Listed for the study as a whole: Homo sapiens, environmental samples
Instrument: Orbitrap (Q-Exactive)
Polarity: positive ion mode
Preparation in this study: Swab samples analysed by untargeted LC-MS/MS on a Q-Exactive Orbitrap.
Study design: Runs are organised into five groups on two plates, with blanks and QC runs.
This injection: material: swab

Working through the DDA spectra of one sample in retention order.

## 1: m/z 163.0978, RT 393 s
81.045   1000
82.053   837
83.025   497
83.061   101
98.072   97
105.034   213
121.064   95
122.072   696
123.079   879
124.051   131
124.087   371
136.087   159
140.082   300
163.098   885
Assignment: Ion formula C8H11N4+; adduct and structure open. Estimated probability 1.00.

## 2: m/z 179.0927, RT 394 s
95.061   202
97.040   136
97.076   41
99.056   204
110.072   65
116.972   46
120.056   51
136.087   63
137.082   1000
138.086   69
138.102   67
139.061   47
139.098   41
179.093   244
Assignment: Ion formula C8H11N4O+; adduct and structure open. Estimated probability 0.96.

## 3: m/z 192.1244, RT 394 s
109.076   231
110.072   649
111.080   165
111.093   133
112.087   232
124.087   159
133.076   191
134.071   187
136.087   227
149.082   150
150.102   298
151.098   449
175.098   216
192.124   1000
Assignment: Ion formula C9H14N5+; adduct and structure open. Estimated probability 0.96.

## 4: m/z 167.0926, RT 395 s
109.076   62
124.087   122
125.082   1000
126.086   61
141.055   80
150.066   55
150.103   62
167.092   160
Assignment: Ion formula C7H11N4O+; adduct and structure open. Estimated probability 0.98.

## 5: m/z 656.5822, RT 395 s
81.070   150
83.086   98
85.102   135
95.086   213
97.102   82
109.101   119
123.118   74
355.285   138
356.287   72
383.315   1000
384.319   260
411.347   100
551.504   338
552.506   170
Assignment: Likely formula C39H74O6 ([M+NH4]+, ion C39H78NO6+). Class: Glycerolipids. Estimated probability 0.94.

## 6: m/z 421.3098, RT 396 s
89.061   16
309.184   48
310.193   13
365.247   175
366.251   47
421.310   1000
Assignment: Unassigned.

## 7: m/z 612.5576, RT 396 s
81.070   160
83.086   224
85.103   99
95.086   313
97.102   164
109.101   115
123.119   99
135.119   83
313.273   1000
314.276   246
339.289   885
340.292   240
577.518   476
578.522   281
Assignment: Head-group and chain ions give diacylglycerol: DG 16:0_18:1, C37H70O5, [M+NH4]+. Double-bond positions are not determined.

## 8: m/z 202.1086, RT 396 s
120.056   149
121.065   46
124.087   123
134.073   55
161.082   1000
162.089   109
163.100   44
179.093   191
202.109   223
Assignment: Ion formula C10H12N5+; adduct and structure open. This ion alone may not settle the call. Estimated probability 0.94.

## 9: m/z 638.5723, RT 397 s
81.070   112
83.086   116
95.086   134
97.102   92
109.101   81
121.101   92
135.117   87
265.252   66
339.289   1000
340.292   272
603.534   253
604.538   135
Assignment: Level 3: DG 18:1_18:1 | C39H72O5 | [M+NH4]+. Double-bond positions are not determined.

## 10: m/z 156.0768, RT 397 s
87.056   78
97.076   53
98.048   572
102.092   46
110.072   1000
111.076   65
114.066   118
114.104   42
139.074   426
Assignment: Likely formula C6H9N3O2 ([M+H]+, ion C6H10N3O2+). Estimated probability 0.80.

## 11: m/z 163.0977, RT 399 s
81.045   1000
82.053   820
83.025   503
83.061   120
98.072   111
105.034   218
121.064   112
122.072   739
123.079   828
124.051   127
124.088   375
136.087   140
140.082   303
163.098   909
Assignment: Ion formula C8H11N4+; adduct and structure open. Estimated probability 1.00.

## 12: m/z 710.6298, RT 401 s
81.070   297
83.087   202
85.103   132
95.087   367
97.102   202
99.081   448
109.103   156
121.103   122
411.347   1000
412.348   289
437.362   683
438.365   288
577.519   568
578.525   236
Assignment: triacylglycerol; TG 40:1; C43H80O6; [M+NH4]+.

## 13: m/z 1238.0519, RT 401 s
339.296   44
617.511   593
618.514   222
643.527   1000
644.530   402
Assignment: No confident match or formula.

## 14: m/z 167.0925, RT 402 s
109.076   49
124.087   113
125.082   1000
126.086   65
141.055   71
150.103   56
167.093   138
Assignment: Likely formula C7H10N4O ([M+H]+, ion C7H11N4O+). Class: Organonitrogen compounds. Estimated probability 0.94.
Candidates for C7H10N4O [M+H]+, with the chance of each: CC(=O)Nc1nc(C)nc(C)n1 (in silico) (6%) | CC(=O)Nc1nnc(C)c(C)n1 (in silico) (5%) | N-[6-(methylamino)pyrimidin-4-yl]acetamide, CNc1cc(NC(C)=O)ncn1 (4%) | something else (85%)

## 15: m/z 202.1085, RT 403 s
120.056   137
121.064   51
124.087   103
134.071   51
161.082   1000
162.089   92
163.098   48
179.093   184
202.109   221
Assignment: Ion formula C10H12N5+; adduct and structure open. Estimated probability 0.99.

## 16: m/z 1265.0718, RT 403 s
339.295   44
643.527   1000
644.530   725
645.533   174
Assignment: No annotation.

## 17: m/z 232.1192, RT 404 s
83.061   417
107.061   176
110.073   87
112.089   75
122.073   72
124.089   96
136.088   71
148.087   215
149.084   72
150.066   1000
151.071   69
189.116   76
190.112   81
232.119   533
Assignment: Ion formula C11H14N5O+; adduct and structure open. This ion alone may not settle the call. Estimated probability 0.92.

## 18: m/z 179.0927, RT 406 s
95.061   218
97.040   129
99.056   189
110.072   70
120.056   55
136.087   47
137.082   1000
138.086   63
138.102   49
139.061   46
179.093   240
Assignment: Ion formula C8H11N4O+; adduct and structure open. Estimated probability 0.96.

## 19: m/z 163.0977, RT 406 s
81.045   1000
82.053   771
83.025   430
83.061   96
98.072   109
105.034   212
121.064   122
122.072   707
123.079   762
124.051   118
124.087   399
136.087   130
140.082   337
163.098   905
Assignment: Ion formula C8H11N4+; adduct and structure open. Estimated probability 1.00.

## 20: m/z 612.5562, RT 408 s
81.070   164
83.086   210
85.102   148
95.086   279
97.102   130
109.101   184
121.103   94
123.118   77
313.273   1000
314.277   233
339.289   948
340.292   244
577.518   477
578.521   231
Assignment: Lipid: DG 16:0_18:1 (C37H70O5, [M+NH4]+). Chain lengths come from the fragments; sn-positions and double-bond positions are open.

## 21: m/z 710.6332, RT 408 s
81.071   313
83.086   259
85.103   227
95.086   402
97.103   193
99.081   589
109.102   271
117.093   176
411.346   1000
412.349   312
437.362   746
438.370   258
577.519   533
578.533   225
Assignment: Ion formula C43H84NO6+; adduct and structure open. Class: Glycerolipids. Estimated probability 1.00.

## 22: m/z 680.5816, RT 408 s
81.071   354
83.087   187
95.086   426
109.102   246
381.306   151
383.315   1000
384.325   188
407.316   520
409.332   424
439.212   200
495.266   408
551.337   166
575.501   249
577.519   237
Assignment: Ion formula probably C41H78NO6+.

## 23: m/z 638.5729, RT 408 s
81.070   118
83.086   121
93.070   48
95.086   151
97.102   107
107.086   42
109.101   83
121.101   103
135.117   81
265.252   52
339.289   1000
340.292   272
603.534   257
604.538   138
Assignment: diacylglycerol; DG 18:1_18:1; C39H72O5; [M+NH4]+.

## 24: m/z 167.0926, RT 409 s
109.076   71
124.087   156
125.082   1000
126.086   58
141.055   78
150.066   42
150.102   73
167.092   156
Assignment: Likely formula C7H10N4O ([M+H]+, ion C7H11N4O+). Class: Organonitrogen compounds. Estimated probability 0.93.
Candidates for C7H10N4O [M+H]+, with the chance of each: CC(=O)Nc1nc(C)nc(C)n1 (in silico) (6%) | CC(=O)Nc1nnc(C)c(C)n1 (in silico) (5%) | N-[6-(methylamino)pyrimidin-4-yl]acetamide, CNc1cc(NC(C)=O)ncn1 (4%) | something else (85%)

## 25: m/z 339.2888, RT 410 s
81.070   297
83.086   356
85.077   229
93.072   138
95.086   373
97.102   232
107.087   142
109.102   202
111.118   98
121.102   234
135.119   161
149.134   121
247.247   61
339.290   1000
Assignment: Ion formula C21H39O3+; adduct and structure open. Class: Glycerolipids. May be an in-source fragment. Estimated probability 1.00. Co-elutes with 20, which gives this ion as a fragment: possibly formed in the source.

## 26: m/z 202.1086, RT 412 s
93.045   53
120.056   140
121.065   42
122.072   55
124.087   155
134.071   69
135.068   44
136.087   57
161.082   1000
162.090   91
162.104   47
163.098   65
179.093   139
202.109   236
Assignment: Ion formula C10H12N5+; adduct and structure open. Estimated probability 0.99.

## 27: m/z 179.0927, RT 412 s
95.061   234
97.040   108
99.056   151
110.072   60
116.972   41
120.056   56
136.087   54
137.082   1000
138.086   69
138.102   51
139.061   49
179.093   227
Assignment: Ion formula C8H11N4O+; adduct and structure open. Estimated probability 0.96.

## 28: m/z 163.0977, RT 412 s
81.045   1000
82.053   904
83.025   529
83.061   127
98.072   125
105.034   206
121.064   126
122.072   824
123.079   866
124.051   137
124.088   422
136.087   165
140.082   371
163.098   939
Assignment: Ion formula C8H11N4+; adduct and structure open. Estimated probability 1.00.

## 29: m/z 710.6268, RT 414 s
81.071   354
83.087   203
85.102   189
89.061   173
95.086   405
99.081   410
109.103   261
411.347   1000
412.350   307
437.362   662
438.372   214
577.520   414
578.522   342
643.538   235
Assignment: [M+NH4]+ of TG 40:1, C43H80O6 (rule-based lipid annotation).

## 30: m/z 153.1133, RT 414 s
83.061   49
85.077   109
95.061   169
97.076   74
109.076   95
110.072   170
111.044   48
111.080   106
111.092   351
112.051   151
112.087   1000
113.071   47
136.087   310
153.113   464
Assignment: Ion formula C7H13N4+; adduct and structure open. Estimated probability 1.00.
